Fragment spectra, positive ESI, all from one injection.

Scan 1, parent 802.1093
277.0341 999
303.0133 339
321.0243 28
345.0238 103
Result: Likely formula C34H24O22 ([M+NH4]+, ion C34H28NO22+). tR 2.7 min.
Annotated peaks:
  m/z 345.0238 C16H9O9+
  m/z 277.0341 C13H9O7+
Ranked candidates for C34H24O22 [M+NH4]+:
  Pedunculagin, O=C1OCC2OC(O)C3OC(=O)c4cc(O)c(O)c(O)c4-c4c(cc(O)c(O)c4O)C(=O)OC3C2OC(=O)c2cc(O)c(O)c(O)c2-c2c1cc(O)c(O)c2O (53%)
  Casuariin, O=C1OCC(O)C(C2OC(=O)c3cc(O)c(O)c(O)c3-c3c(O)c(O)c(O)c4c3C(=O)OC2C4O)OC(=O)c2cc(O)c(O)c(O)c2-c2c1cc(O)c(O)c2O (8%)
  not listed (39%)

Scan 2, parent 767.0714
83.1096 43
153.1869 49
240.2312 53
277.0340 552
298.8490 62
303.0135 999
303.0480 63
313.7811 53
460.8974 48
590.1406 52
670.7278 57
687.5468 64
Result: Ion formula C34H23O21+; adduct and structure open. tR 3.0 min.
Annotated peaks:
  m/z 277.0340 C13H9O7+
Ranked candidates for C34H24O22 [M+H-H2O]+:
  Pedunculagin, O=C1OCC2OC(O)C3OC(=O)c4cc(O)c(O)c(O)c4-c4c(cc(O)c(O)c4O)C(=O)OC3C2OC(=O)c2cc(O)c(O)c(O)c2-c2c1cc(O)c(O)c2O (17%)
  not listed (83%)

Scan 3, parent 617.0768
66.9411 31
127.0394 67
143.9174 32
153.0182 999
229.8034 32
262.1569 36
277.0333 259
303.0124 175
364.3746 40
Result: Ion formula C27H21O17+; adduct and structure open. tR 3.1 min.
Annotated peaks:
  m/z 277.0333 C13H9O7+
  m/z 153.0182 C7H5O4+
  m/z 127.0394 C6H7O3+

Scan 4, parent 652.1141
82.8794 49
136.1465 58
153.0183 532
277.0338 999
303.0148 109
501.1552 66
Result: Likely formula C27H22O18 ([M+NH4]+, ion C27H26NO18+). Likely class: Tannins. tR 3.1 min.
Annotated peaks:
  m/z 277.0338 C13H9O7+
  m/z 153.0183 C7H5O4+
Ranked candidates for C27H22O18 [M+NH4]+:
  Strictinin, O=C(OC1OC2COC(=O)c3cc(O)c(O)c(O)c3-c3c(cc(O)c(O)c3O)C(=O)OC2C(O)C1O)c1cc(O)c(O)c(O)c1 (10%)
  sanguiin h4, O=C(OC1OC(CO)C(O)C2OC(=O)c3cc(O)c(O)c(O)c3-c3c(cc(O)c(O)c3O)C(=O)OC12)c1cc(O)c(O)c(O)c1 (5%)
  O=C(OC1C(O)OC2COC(=O)c3cc(O)c(O)c(O)c3-c3c(cc(O)c(O)c3O)C(=O)OC2C1O)c1cc(O)c(O)c(O)c1 (4%)
  Hippomannin A, O=CC(OC(=O)c1cc(O)c(O)c(O)c1)C(O)C1OC(=O)c2cc(O)c(O)c(O)c2-c2c(cc(O)c(O)c2O)C(=O)OCC1O (4%)
  not listed (77%)

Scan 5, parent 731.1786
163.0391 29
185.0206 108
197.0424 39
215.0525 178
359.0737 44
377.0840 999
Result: Ion formula C32H36NaO18+; adduct and structure open. tR 3.2 min.
Annotated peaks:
  m/z 377.0840 C16H18NaO9+
  m/z 359.0737 C16H16NaO8+
  m/z 215.0525 C7H12NaO6+
  m/z 185.0206 C9H6NaO3+

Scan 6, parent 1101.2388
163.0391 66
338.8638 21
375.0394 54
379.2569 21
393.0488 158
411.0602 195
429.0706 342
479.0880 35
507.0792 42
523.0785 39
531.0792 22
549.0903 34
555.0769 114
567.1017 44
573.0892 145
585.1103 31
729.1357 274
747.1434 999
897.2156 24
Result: Not annotated. tR 3.3 min.

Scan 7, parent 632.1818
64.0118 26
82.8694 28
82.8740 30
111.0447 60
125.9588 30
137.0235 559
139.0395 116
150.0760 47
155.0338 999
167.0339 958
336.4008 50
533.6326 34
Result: Likely formula C26H30O17 ([M+NH4]+, ion C26H34NO17+). tR 3.8 min.
Annotated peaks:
  m/z 167.0339 C8H7O4+
  m/z 155.0338 C7H7O4+
  m/z 150.0760 C5H12NO4+
  m/z 139.0395 C7H7O3+
  m/z 137.0235 C7H5O3+
  m/z 111.0447 C6H7O2+

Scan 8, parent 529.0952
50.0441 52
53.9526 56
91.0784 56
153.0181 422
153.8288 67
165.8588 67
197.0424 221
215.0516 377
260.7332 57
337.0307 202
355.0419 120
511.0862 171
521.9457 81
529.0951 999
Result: Ion formula C23H22NaO13+; adduct and structure open. tR 3.8 min.
Annotated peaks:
  m/z 529.0951 C23H22NaO13+ precursor
  m/z 511.0862 C23H20NaO12+
  m/z 355.0419 C16H12NaO8+
  m/z 337.0307 C16H10NaO7+
  m/z 197.0424 C7H10NaO5+
  m/z 153.0181 C7H5O4+

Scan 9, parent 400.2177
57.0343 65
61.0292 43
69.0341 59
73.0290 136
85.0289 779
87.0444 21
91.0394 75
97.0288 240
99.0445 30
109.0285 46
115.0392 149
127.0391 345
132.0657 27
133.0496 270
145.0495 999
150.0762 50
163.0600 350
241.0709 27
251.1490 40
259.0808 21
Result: Likely formula C16H30O10 ([M+NH4]+, ion C16H34NO10+). tR 3.9 min.
Annotated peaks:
  m/z 163.0600 C6H11O5+
  m/z 150.0762 C5H12NO4+
  m/z 145.0495 C6H9O4+
  m/z 133.0496 C5H9O4+
  m/z 127.0391 C6H7O3+
  m/z 115.0392 C5H7O3+
  m/z 109.0285 C6H5O2+
  m/z 97.0288 C5H5O2+
  m/z 91.0394 C3H7O3+
  m/z 85.0289 C4H5O2+
  m/z 73.0290 C3H5O2+
  m/z 69.0341 C4H5O+
  m/z 61.0292 C2H5O2+
  m/z 57.0343 C3H5O+
Ranked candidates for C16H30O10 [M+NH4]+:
  CC(C)CCOC1OC(COC2OCC(O)C(O)C2O)C(O)C(O)C1O (10%)
  CCCCCOC1OC(COC2OCC(O)C(O)C2O)C(O)C(O)C1O (in silico) (8%)
  not listed (82%)

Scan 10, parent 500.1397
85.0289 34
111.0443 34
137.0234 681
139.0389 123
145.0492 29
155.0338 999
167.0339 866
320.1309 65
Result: Likely formula C21H22O13 ([M+NH4]+, ion C21H26NO13+). tR 3.9 min.
Annotated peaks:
  m/z 167.0339 C8H7O4+
  m/z 155.0338 C7H7O4+
  m/z 139.0389 C7H7O3+
  m/z 137.0234 C7H5O3+
Ranked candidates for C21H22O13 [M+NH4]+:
  O=C(O)Cc1c(O)cc(OC2OC(CO)C(O)C(O)C2O)cc1OC(=O)c1ccc(O)c(O)c1 (15%)
  O=C(O)Cc1c(O)cc(O)cc1OC1OC(COC(=O)c2ccc(O)c(O)c2)C(O)C(O)C1O (in silico) (4%)
  not listed (81%)

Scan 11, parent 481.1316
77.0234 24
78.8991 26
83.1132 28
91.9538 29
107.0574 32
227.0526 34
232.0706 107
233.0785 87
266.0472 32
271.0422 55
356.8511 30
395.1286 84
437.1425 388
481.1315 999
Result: Likely formula C20H26O12 ([M+Na]+, ion C20H26NaO12+). tR 3.9 min.
Annotated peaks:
  m/z 481.1315 C20H26NaO12+ precursor
  m/z 437.1425 C19H26NaO10+
  m/z 271.0422 C9H12NaO8+
  m/z 233.0785 C11H14NaO4+
  m/z 232.0706 C11H13NaO4+•
  m/z 227.0526 C8H12NaO6+
  m/z 77.0234 C2H5O3+
Ranked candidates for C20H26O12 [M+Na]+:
  COc1cc(C=CCO)cc(OC)c1OC1OC(COC(=O)CC(=O)O)C(O)C(O)C1O (in silico) (20%)
  not listed (80%)

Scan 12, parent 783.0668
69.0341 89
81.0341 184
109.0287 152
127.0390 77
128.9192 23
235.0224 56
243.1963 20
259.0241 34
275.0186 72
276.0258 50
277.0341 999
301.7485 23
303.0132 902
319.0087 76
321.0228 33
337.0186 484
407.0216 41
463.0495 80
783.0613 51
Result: Ion formula C34H23O22+; adduct and structure open. Likely class: Tannins. tR 3.9 min.
Annotated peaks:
  m/z 783.0613 C34H23O22+ precursor
  m/z 463.0495 C20H15O13+
  m/z 337.0186 C14H9O10+
  m/z 277.0341 C13H9O7+
  m/z 275.0186 C13H7O7+
  m/z 127.0390 C6H7O3+
  m/z 109.0287 C6H5O2+
  m/z 81.0341 C5H5O+
  m/z 69.0341 C4H5O+

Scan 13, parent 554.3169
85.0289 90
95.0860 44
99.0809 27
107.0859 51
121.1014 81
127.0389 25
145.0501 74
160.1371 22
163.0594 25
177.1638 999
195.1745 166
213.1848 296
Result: Likely formula C25H44O12 ([M+NH4]+, ion C25H48NO12+). tR 3.9 min.
Annotated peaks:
  m/z 213.1848 C13H25O2+
  m/z 195.1745 C13H23O+
  m/z 177.1638 C13H21+
  m/z 145.0501 C6H9O4+
  m/z 121.1014 C9H13+
  m/z 107.0859 C8H11+
  m/z 95.0860 C7H11+
  m/z 85.0289 C4H5O2+

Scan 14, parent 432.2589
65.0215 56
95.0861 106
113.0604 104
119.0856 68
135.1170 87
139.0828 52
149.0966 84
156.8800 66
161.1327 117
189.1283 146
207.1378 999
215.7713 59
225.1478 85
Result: Likely formula C21H34O8 ([M+NH4]+, ion C21H38NO8+). tR 3.9 min.
Annotated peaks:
  m/z 225.1478 C13H21O3+
  m/z 207.1378 C13H19O2+
  m/z 189.1283 C13H17O+
  m/z 161.1327 C12H17+
  m/z 149.0966 C10H13O+
  m/z 135.1170 C10H15+
  m/z 119.0856 C9H11+
  m/z 113.0604 C6H9O2+
  m/z 95.0861 C7H11+

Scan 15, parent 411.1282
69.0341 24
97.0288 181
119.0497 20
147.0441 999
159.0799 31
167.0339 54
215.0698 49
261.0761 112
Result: Ion formula C19H23O10+; adduct and structure open. tR 4.0 min.
Annotated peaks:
  m/z 261.0761 C14H13O5+
  m/z 215.0698 C13H11O3+
  m/z 167.0339 C8H7O4+
  m/z 147.0441 C9H7O2+
  m/z 97.0288 C5H5O2+

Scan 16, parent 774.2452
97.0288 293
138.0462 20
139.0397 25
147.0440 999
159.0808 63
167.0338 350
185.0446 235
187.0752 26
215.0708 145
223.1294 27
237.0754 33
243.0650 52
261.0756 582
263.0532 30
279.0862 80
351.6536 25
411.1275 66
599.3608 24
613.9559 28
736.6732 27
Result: Likely formula C33H40O20 ([M+NH4]+, ion C33H44NO20+). tR 4.0 min.
Annotated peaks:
  m/z 411.1275 C19H23O10+
  m/z 279.0862 C14H15O6+
  m/z 261.0756 C14H13O5+
  m/z 243.0650 C14H11O4+
  m/z 215.0708 C13H11O3+
  m/z 185.0446 C8H9O5+
  m/z 167.0338 C8H7O4+
  m/z 159.0808 C11H11O+
  m/z 147.0440 C9H7O2+
  m/z 97.0288 C5H5O2+

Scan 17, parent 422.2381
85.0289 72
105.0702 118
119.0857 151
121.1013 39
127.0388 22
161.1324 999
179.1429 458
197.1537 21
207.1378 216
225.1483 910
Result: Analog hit: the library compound | CC1=C(COC2OC(CO)C(O)C(O)C2O)C(C(CO)C(=O)O)CC1 | [M+NH4]+ | delta +42.0470 | +C3H6. That gives C19H32O9 ([M+NH4]+). The link is tentative. tR 4.0 min.
Annotated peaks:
  m/z 225.1483 C13H21O3+
  m/z 207.1378 C13H19O2+
  m/z 179.1429 C12H19O+
  m/z 161.1324 C12H17+
  m/z 121.1013 C9H13+
  m/z 119.0857 C9H11+
  m/z 105.0702 C8H9+

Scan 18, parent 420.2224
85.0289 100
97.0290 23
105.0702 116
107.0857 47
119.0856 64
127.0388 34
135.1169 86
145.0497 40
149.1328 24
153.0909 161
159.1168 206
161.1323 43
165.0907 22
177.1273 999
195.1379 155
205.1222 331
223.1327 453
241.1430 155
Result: Likely formula C19H30O9 ([M+NH4]+, ion C19H34NO9+). tR 4.1 min.
Annotated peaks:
  m/z 241.1430 C13H21O4+
  m/z 223.1327 C13H19O3+
  m/z 205.1222 C13H17O2+
  m/z 195.1379 C12H19O2+
  m/z 177.1273 C12H17O+
  m/z 161.1323 C12H17+
  m/z 159.1168 C12H15+
  m/z 153.0909 C9H13O2+
  m/z 145.0497 C6H9O4+
  m/z 135.1169 C10H15+
  m/z 119.0856 C9H11+
  m/z 107.0857 C8H11+
  m/z 105.0702 C8H9+
  m/z 85.0289 C4H5O2+

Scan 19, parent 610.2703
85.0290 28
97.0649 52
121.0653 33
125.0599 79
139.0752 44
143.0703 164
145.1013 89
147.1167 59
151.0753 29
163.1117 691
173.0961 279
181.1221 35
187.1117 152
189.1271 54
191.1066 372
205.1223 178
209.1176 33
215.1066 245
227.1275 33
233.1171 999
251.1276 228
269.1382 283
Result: Likely formula C26H40O15 ([M+NH4]+, ion C26H44NO15+). tR 4.2 min.
Annotated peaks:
  m/z 269.1382 C14H21O5+
  m/z 251.1276 C14H19O4+
  m/z 233.1171 C14H17O3+
  m/z 215.1066 C14H15O2+
  m/z 205.1223 C13H17O2+
  m/z 191.1066 C12H15O2+
  m/z 189.1271 C13H17O+
  m/z 187.1117 C13H15O+
  m/z 173.0961 C12H13O+
  m/z 163.1117 C11H15O+
  m/z 147.1167 C11H15+
  m/z 145.1013 C11H13+
  m/z 143.0703 C7H11O3+
  m/z 139.0752 C8H11O2+
  m/z 125.0599 C7H9O2+
  m/z 97.0649 C6H9O+

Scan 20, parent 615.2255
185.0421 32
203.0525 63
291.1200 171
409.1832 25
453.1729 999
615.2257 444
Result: Likely formula C26H40O15 ([M+Na]+, ion C26H40NaO15+). tR 4.2 min.
Annotated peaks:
  m/z 615.2257 C26H40NaO15+ precursor
  m/z 453.1729 C20H30NaO10+
  m/z 291.1200 C14H20NaO5+
  m/z 203.0525 C6H12NaO6+

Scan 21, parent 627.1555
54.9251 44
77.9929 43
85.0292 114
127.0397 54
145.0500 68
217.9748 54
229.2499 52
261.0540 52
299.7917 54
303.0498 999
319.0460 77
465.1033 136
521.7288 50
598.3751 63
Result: Quercetin 3-O-sophoroside, O=c1c(OC2OC(CO)C(O)C(O)C2OC2OC(CO)C(O)C(O)C2O)c(-c2ccc(O)c(O)c2)oc2cc(O)cc(O)c12 or a close isomer (C27H30O17, [M+H]+). Likely class: Flavonoids. tR 4.2 min.
Annotated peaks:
  m/z 465.1033 C21H21O12+
  m/z 319.0460 C15H11O8+
  m/z 303.0498 C15H11O7+
  m/z 261.0540 C17H9O3+
  m/z 145.0500 C6H9O4+
  m/z 127.0397 C6H7O3+
  m/z 85.0292 C4H5O2+
Ranked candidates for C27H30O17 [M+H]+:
  q-Gal-glu, O=c1c(OC2OC(CO)C(O)C(O)C2O)c(-c2ccc(O)c(O)c2)oc2cc(OC3OC(CO)C(O)C(O)C3O)cc(O)c12 (24%)
  Quercetin 3-gentiobioside, O=c1c(OC2OC(COC3OC(CO)C(O)C(O)C3O)C(O)C(O)C2O)c(-c2ccc(O)c(O)c2)oc2cc(O)cc(O)c12 (7%)
  Quercetin 3-O-sophoroside, O=c1c(OC2OC(CO)C(O)C(O)C2OC2OC(CO)C(O)C(O)C2O)c(-c2ccc(O)c(O)c2)oc2cc(O)cc(O)c12 (7%)
  Quercetin-3,4'-O-di-beta-glucoside, O=c1c(OC2OC(CO)C(O)C(O)C2O)c(-c2ccc(OC3OC(CO)C(O)C(O)C3O)c(O)c2)oc2cc(O)cc(O)c12 (4%)
  Quercetin 3-beta-laminaribioside, O=c1c(OC2OC(CO)C(O)C(OC3OC(CO)C(O)C(O)C3O)C2O)c(-c2ccc(O)c(O)c2)oc2cc(O)cc(O)c12 (4%)
  not listed (54%)

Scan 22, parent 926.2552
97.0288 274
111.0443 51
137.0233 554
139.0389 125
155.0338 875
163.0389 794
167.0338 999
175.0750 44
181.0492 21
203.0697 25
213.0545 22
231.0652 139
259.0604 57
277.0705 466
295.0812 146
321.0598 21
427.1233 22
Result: Likely formula C40H44O24 ([M+NH4]+, ion C40H48NO24+). tR 4.3 min.
Annotated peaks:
  m/z 295.0812 C14H15O7+
  m/z 277.0705 C14H13O6+
  m/z 259.0604 C14H11O5+
  m/z 231.0652 C13H11O4+
  m/z 175.0750 C11H11O2+
  m/z 167.0338 C8H7O4+
  m/z 163.0389 C9H7O3+
  m/z 155.0338 C7H7O4+
  m/z 139.0389 C7H7O3+
  m/z 137.0233 C7H5O3+
  m/z 111.0443 C6H7O2+
  m/z 97.0288 C5H5O2+

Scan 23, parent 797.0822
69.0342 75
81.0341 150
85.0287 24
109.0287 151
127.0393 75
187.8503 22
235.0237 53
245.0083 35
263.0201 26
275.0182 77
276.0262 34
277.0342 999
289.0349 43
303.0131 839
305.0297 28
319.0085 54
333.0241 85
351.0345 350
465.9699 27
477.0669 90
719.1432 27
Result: Ion formula C35H25O22+; adduct and structure open. Likely class: Tannins. tR 4.3 min.
Annotated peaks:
  m/z 477.0669 C21H17O13+
  m/z 351.0345 C15H11O10+
  m/z 333.0241 C15H9O9+
  m/z 289.0349 C14H9O7+
  m/z 277.0342 C13H9O7+
  m/z 275.0182 C13H7O7+
  m/z 235.0237 C11H7O6+
  m/z 127.0393 C6H7O3+
  m/z 109.0287 C6H5O2+
  m/z 81.0341 C5H5O+
  m/z 69.0342 C4H5O+

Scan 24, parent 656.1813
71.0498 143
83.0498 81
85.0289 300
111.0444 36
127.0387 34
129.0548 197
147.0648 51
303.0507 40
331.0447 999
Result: Likely formula C28H30O17 ([M+NH4]+, ion C28H34NO17+). Likely class: Tannins. tR 4.4 min.
Annotated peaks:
  m/z 331.0447 C16H11O8+
  m/z 303.0507 C15H11O7+
  m/z 147.0648 C6H11O4+
  m/z 129.0548 C6H9O3+
  m/z 85.0289 C4H5O2+
  m/z 83.0498 C5H7O+
  m/z 71.0498 C4H7O+

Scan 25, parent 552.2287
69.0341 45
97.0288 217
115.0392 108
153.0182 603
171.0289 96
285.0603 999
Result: Likely formula C23H34O14 ([M+NH4]+, ion C23H38NO14+). tR 4.5 min.
Annotated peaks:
  m/z 285.0603 C12H13O8+
  m/z 171.0289 C7H7O5+
  m/z 153.0182 C7H5O4+
  m/z 115.0392 C5H7O3+
  m/z 97.0288 C5H5O2+
  m/z 69.0341 C4H5O+

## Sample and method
Organism: Euphorbia jansenvillensis
Instrument: Orbitrap Fusion
Material: leaf
Setting: botanical garden, adult live plants
Study: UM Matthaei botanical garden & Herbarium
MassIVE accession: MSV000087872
